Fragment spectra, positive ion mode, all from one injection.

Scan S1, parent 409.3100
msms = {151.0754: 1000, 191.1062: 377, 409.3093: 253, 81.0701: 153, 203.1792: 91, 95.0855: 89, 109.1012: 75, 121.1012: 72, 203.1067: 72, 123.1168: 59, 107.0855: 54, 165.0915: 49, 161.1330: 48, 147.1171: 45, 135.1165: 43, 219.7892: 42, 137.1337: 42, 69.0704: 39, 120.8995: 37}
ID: Peaks explained: 191.1062 C12H15O2+, 151.0754 C9H11O2+. The ion is C28H41O2+. Class: Prenol lipids. Retention time: 548 s.
Chance of each structure for C28H42O3 [M+H-H2O]+: 13'-Hydroxy-gamma-tocotrienol, CC(=CCCC(C)=CCCC(C)=CCCC1(C)CCc2cc(O)c(C)c(C)c2O1)CO, p=12%; none of these, p=88%

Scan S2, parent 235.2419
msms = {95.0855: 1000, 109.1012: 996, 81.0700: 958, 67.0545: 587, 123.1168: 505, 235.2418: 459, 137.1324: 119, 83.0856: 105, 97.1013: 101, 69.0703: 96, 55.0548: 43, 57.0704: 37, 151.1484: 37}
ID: The ion is C17H31+. Retention time: 490 s.
Chance of each structure: heptadeca-8,10-dien-7-ol, CCCCCCC=CC=CC(O)CCCCCC as [M+H-H2O]+, p=7%; heptadeca-9,11-dien-8-ol, CCCCCC=CC=CC(O)CCCCCCC as [M+H-H2O]+, p=7%; heptadeca-7,9-dien-6-ol, CCCCCCCC=CC=CC(O)CCCCC as [M+H-H2O]+, p=7%; 3Z,6Z,9Z-Heptadecatriene, CCC=CCC=CCC=CCCCCCCC as [M+H]+, p=7%; none of these, p=72%

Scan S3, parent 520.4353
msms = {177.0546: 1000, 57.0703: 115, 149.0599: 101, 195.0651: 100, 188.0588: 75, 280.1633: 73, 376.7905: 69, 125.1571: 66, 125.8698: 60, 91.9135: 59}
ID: Peaks explained: 195.0651 C10H11O4+, 177.0546 C10H9O3+, 149.0599 C9H9O2+, 57.0703 C4H9+. Likely formula C32H54O4 ([M+NH4]+, ion C32H58NO4+). Class: Cinnamic acids and derivatives. Retention time: 605 s.
Chance of each structure for C32H54O4 [M+NH4]+: Docosyl trans-ferulate, CCCCCCCCCCCCCCCCCCCCCCOC(=O)C=Cc1ccc(O)c(OC)c1, p=12%; docosyl (E)-3-(3-hydroxy-4-methoxyphenyl)prop-2-enoate, CCCCCCCCCCCCCCCCCCCCCCOC(=O)C=Cc1ccc(OC)c(O)c1 (in silico), p=3%; none of these, p=85%

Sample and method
Sample origin: Mus musculus
Mass spectrometer: Q Exactive
This injection: setting: normal light:dark cycle; material: feces; method: C18 reverse phase, positive mode, Q Exactive; strain: C57BL/6N; latitude and longitude as deposited: 40.10 N, 107.25 W; time: day 48; social defeat: SHC; treatment: heat-killed Mycobacterium vaccae immunization (vs vehicle)
Title: ONR Primary - Stool
